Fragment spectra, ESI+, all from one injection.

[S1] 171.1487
**MAJOR (over 40%)** 89.0708 [C3H9N2O+ loss of C6H10]	171.1487 [precursor]
**MODERATE (10 to 40%)** 83.0855 [C6H11+ loss of C3H8N2O]	100.1119 [C6H14N+ loss of C3H5NO]
**MINOR (up to 10%)** 111.0801 [C7H11O+ loss of C2H8N2]	113.0592	125.0959	147.9689
Likely formula C9H18N2O ([M+H]+, ion C9H19N2O+). Eluted at 7.5 min.
Possible structures for C9H18N2O [M+H]+ (probability): 1-Cyclohexyl-3-ethylurea, CCNC(=O)NC1CCCCC1 (0.24) | 2-amino-N-cyclohexylpropanamide, CC(N)C(=O)NC1CCCCC1 (0.07) | none of these (0.69)

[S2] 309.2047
**MAJOR (over 40%)** 193.1217 [C12H17O2+]	221.1167 [C13H17O3+ loss of C5H12O]	253.1426 [C14H21O4+ loss of C4H8]
**MINOR (up to 10%)** 83.0854 [C6H11+]	95.0853 [C7H11+]	109.1008 [C8H13+]	115.0386 [C5H7O3+]	137.0592 [C8H9O2+]	159.1164 [C12H15+]	165.0542 [C9H9O3+]
Likely formula C18H28O4 ([M+H]+, ion C18H29O4+). Eluted at 5.5 min.

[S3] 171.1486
**MAJOR (over 40%)** 89.0708 [C3H9N2O+ loss of C6H10]	171.1488 [precursor]
**MODERATE (10 to 40%)** 100.1118 [C6H14N+ loss of C3H5NO]
**MINOR (up to 10%)** 83.0855 [C6H11+ loss of C3H8N2O]	111.0804 [C7H11O+ loss of C2H8N2]	147.9448	147.9696
Likely formula C9H18N2O ([M+H]+, ion C9H19N2O+). Eluted at 7.4 min.
Possible structures for C9H18N2O [M+H]+ (probability): 1-Cyclohexyl-3-ethylurea, CCNC(=O)NC1CCCCC1 (0.24) | 2-amino-N-cyclohexylpropanamide, CC(N)C(=O)NC1CCCCC1 (0.07) | none of these (0.69)

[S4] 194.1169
**MAJOR (over 40%)** 135.0436 [C8H7O2+ loss of C3H9N]	194.1170 [precursor]
**MODERATE (10 to 40%)** 166.0858 [C9H12NO2+ loss of C2H4]
**MINOR (up to 10%)** 107.0489 [C7H7O+ loss of C4H9NO]	108.9605	151.0620	179.0935 [C10H13NO2+•]
Composition C11H16NO2+; not identified further. Eluted at 6.3 min.
Possible structures (probability): Ethyl 4-(dimethylamino)benzoate, CCOC(=O)c1ccc(N(C)C)cc1 as [M+H]+ (0.24) | 2-ethoxy-4-[1-hydroxy-2-(methylamino)ethyl]phenol, CCOc1cc(C(O)CNC)ccc1O as [M+H-H2O]+ (0.07) | none of these (0.69)

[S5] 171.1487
**MAJOR (over 40%)** 89.0708 [C3H9N2O+ loss of C6H10]	171.1488 [precursor]
**MODERATE (10 to 40%)** 83.0855 [C6H11+ loss of C3H8N2O]	100.1118 [C6H14N+ loss of C3H5NO]
**MINOR (up to 10%)** 93.0698	107.0853 [C8H11+ loss of CH8N2O]	111.0801 [C7H11O+ loss of C2H8N2]	147.9687
Likely formula C9H18N2O ([M+H]+, ion C9H19N2O+). Eluted at 7.1 min.
Possible structures for C9H18N2O [M+H]+ (probability): 1-Cyclohexyl-3-ethylurea, CCNC(=O)NC1CCCCC1 (0.23) | 2-amino-N-cyclohexylpropanamide, CC(N)C(=O)NC1CCCCC1 (0.07) | none of these (0.70)

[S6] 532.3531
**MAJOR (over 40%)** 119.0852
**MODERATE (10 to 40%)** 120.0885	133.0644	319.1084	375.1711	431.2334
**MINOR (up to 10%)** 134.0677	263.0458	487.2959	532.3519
Unknown. Eluted at 6.5 min.

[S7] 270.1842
**MAJOR (over 40%)** 214.1584 [C15H20N+ loss of C3H4O]
**MODERATE (10 to 40%)** 212.1429 [C15H18N+ loss of C3H6O]	270.1843 [precursor]
**MINOR (up to 10%)** 172.1116 [C12H14N+ loss of C6H10O]
Likely formula C18H23NO ([M+H]+, ion C18H24NO+). Class: Indoles and derivatives. Eluted at 5.6 min.

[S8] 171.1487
**MAJOR (over 40%)** 89.0708 [C3H9N2O+ loss of C6H10]	171.1488 [precursor]
**MODERATE (10 to 40%)** 83.0855 [C6H11+ loss of C3H8N2O]	100.1119 [C6H14N+ loss of C3H5NO]
**MINOR (up to 10%)** 111.0801 [C7H11O+ loss of C2H8N2]	125.0957 [C8H13O+ loss of CH6N2]	147.9686
Likely formula C9H18N2O ([M+H]+, ion C9H19N2O+). Eluted at 7.2 min.
Possible structures for C9H18N2O [M+H]+ (probability): 1-Cyclohexyl-3-ethylurea, CCNC(=O)NC1CCCCC1 (0.23) | 2-amino-N-cyclohexylpropanamide, CC(N)C(=O)NC1CCCCC1 (0.07) | none of these (0.70)

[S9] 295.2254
**MAJOR (over 40%)** 81.0698 [C6H9+]	95.0853 [C7H11+]	107.0852 [C8H11+]	109.1009 [C8H13+]	277.2158 [C18H29O2+ loss of H2O]
**MODERATE (10 to 40%)** 93.0698 [C7H9+]	121.1009 [C9H13+]	135.1165 [C10H15+]	149.1324 [C11H17+]	245.2257
Composition C18H31O3+; not identified further. Eluted at 5.4 min.

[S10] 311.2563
**MAJOR (over 40%)** 95.0853 [C7H11+]	109.1009 [C8H13+]	195.1375 [C12H19O2+]	293.2465 [C19H33O2+ loss of H2O]
**MODERATE (10 to 40%)** 81.0698 [C6H9+]	121.1009 [C9H13+]	123.1164 [C9H15+]	135.1163 [C10H15+]	149.0231	149.1322 [C11H17+]
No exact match. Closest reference: FA 18:2 ([M+H]+ 281.2475), shifted by +30.0106 (+CH2O). Ion C19H35O3+, neutral C19H34O3. The scaffold is a hypothesis. Eluted at 5.5 min.

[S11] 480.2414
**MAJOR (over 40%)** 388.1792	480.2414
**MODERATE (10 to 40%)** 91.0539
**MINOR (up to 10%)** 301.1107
Not annotated. Eluted at 5.5 min.

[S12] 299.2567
**MAJOR (over 40%)** 81.0699 [C6H9+]	83.0855 [C6H11+]	95.0853 [C7H11+]	97.1010 [C7H13+]	99.0802 [C6H11O+]	109.1009 [C8H13+]	111.1166 [C8H15+]	123.1165 [C9H15+]	299.2563 [precursor]
**MODERATE (10 to 40%)** 263.2364 [C18H31O+ loss of 2 H2O]
Composition C18H35O3+; not identified further. Eluted at 5.7 min.

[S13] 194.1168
**MAJOR (over 40%)** 194.1170 [precursor]
**MODERATE (10 to 40%)** 135.0436 [C8H7O2+ loss of C3H9N]	166.0859 [C9H12NO2+ loss of C2H4]
**MINOR (up to 10%)** 107.0487 [C7H7O+ loss of C4H9NO]	108.9609	148.0752 [C9H10NO+ loss of C2H6O]	151.0625	179.0937 [C10H13NO2+•]
Composition C11H16NO2+; not identified further. Eluted at 5.9 min.
Possible structures (probability): Ethyl 4-(dimethylamino)benzoate, CCOC(=O)c1ccc(N(C)C)cc1 as [M+H]+ (0.24) | 2-ethoxy-4-[1-hydroxy-2-(methylamino)ethyl]phenol, CCOc1cc(C(O)CNC)ccc1O as [M+H-H2O]+ (0.07) | none of these (0.69)

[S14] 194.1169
**MAJOR (over 40%)** 194.1170 [precursor]
**MODERATE (10 to 40%)** 135.0437 [C8H7O2+ loss of C3H9N]	166.0859 [C9H12NO2+ loss of C2H4]
**MINOR (up to 10%)** 107.0487 [C7H7O+ loss of C4H9NO]	108.9607	122.0961	148.0752 [C9H10NO+ loss of C2H6O]	151.0623	179.0935 [C10H13NO2+•]
Composition C11H16NO2+; not identified further. Eluted at 5.8 min.
Possible structures (probability): Ethyl 4-(dimethylamino)benzoate, CCOC(=O)c1ccc(N(C)C)cc1 as [M+H]+ (0.24) | 2-ethoxy-4-[1-hydroxy-2-(methylamino)ethyl]phenol, CCOc1cc(C(O)CNC)ccc1O as [M+H-H2O]+ (0.07) | none of these (0.69)

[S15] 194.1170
**MAJOR (over 40%)** 194.1170 [precursor]
**MODERATE (10 to 40%)** 135.0437 [C8H7O2+ loss of C3H9N]	166.0859 [C9H12NO2+ loss of C2H4]
**MINOR (up to 10%)** 107.0489 [C7H7O+ loss of C4H9NO]	108.9610	134.0595	148.0753 [C9H10NO+ loss of C2H6O]	151.0624 [C8H9NO2+•]	179.0936 [C10H13NO2+•]
Composition C11H16NO2+; not identified further. Eluted at 5.7 min.
Possible structures (probability): Ethyl 4-(dimethylamino)benzoate, CCOC(=O)c1ccc(N(C)C)cc1 as [M+H]+ (0.24) | 2-ethoxy-4-[1-hydroxy-2-(methylamino)ethyl]phenol, CCOc1cc(C(O)CNC)ccc1O as [M+H-H2O]+ (0.07) | none of these (0.69)

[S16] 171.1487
**MAJOR (over 40%)** 89.0708 [C3H9N2O+ loss of C6H10]	171.1488 [precursor]
**MODERATE (10 to 40%)** 83.0855 [C6H11+ loss of C3H8N2O]	100.1118 [C6H14N+ loss of C3H5NO]
**MINOR (up to 10%)** 111.0800 [C7H11O+ loss of C2H8N2]	147.9687
Likely formula C9H18N2O ([M+H]+, ion C9H19N2O+). Eluted at 7.3 min.
Possible structures for C9H18N2O [M+H]+ (probability): 1-Cyclohexyl-3-ethylurea, CCNC(=O)NC1CCCCC1 (0.24) | 2-amino-N-cyclohexylpropanamide, CC(N)C(=O)NC1CCCCC1 (0.07) | none of these (0.69)

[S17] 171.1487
**MAJOR (over 40%)** 89.0708 [C3H9N2O+ loss of C6H10]	171.1488 [precursor]
**MODERATE (10 to 40%)** 83.0856 [C6H11+ loss of C3H8N2O]	100.1119 [C6H14N+ loss of C3H5NO]
**MINOR (up to 10%)** 111.0803 [C7H11O+ loss of C2H8N2]	147.9688	153.0903
Likely formula C9H18N2O ([M+H]+, ion C9H19N2O+). Eluted at 7.0 min.
Possible structures for C9H18N2O [M+H]+ (probability): 1-Cyclohexyl-3-ethylurea, CCNC(=O)NC1CCCCC1 (0.23) | 2-amino-N-cyclohexylpropanamide, CC(N)C(=O)NC1CCCCC1 (0.07) | none of these (0.70)

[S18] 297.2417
**MAJOR (over 40%)** 183.1374 [C11H19O2+]
**MODERATE (10 to 40%)** 81.0698 [C6H9+]	95.0853 [C7H11+]	109.1009 [C8H13+]	169.1582 [C11H21O+]	251.2361 [C17H31O+ loss of CH2O2]	279.2308 [C18H31O2+ loss of H2O]
**MINOR (up to 10%)** 121.1008 [C9H13+]	135.1164 [C10H15+]	153.1270 [C10H17O+]
Composition C18H33O3+; not identified further. Eluted at 5.6 min.

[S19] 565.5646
**MAJOR (over 40%)** 282.2780 [C18H36NO+]	310.3091 [C20H40NO+]
**MODERATE (10 to 40%)** 281.2940 [C18H37N2+]	299.3044 [C18H39N2O+]	309.3252 [C20H41N2+]	327.3358 [C20H43N2O+]	565.5649 [precursor]
Composition C36H73N2O2+; not identified further. Eluted at 8.0 min.

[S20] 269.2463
**MAJOR (over 40%)** 109.1009 [C8H13+]	123.1165 [C9H15+]	137.1321 [C10H17+]
**MODERATE (10 to 40%)** 83.0854 [C6H11+]	95.0853 [C7H11+]	111.1165 [C8H15+]	121.1009 [C9H13+]	127.1114 [C8H15O+]	149.1321	191.1788 [C14H23+ loss of C3H10O2]
Composition C17H33O2+; not identified further. Eluted at 5.4 min.

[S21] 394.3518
**MAJOR (over 40%)** 89.0596	133.0855	195.1220 [C8H19O5+]
**MODERATE (10 to 40%)** 85.1013 [C6H13+]	109.1008 [C8H13+]	177.1119	353.1711	377.3266 [C21H45O5+ loss of NH3]
**MINOR (up to 10%)** 95.0853 [C7H11+]	359.2955
Likely formula C21H44O5 ([M+NH4]+, ion C21H48NO5+). Class: Organooxygen compounds. Eluted at 6.2 min.
Possible structures for C21H44O5 [M+NH4]+ (probability): 2-[2-[2-(2-tridecoxyethoxy)ethoxy]ethoxy]ethanol, CCCCCCCCCCCCCOCCOCCOCCOCCO (0.13) | 2-[2-[2-(2-tridecan-7-yloxyethoxy)ethoxy]ethoxy]ethanol, CCCCCCC(CCCCCC)OCCOCCOCCOCCO (0.06) | CCCCCCCCCCCC(C)OCCOCCOCCOCCO (in silico) (0.04) | none of these (0.77)

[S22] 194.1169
**MAJOR (over 40%)** 135.0437 [C8H7O2+ loss of C3H9N]	194.1170 [precursor]
**MODERATE (10 to 40%)** 166.0859 [C9H12NO2+ loss of C2H4]
**MINOR (up to 10%)** 107.0489 [C7H7O+ loss of C4H9NO]	108.9608	148.0756	151.0620	179.0935 [C10H13NO2+•]
Composition C11H16NO2+; not identified further. Eluted at 6.2 min.
Possible structures (probability): Ethyl 4-(dimethylamino)benzoate, CCOC(=O)c1ccc(N(C)C)cc1 as [M+H]+ (0.24) | 2-ethoxy-4-[1-hydroxy-2-(methylamino)ethyl]phenol, CCOc1cc(C(O)CNC)ccc1O as [M+H-H2O]+ (0.07) | none of these (0.69)

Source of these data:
Species: Homo sapiens
Instrument: Q Exactive
Run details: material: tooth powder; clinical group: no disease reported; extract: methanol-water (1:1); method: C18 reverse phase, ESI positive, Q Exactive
Title: phase2 1000 teeth
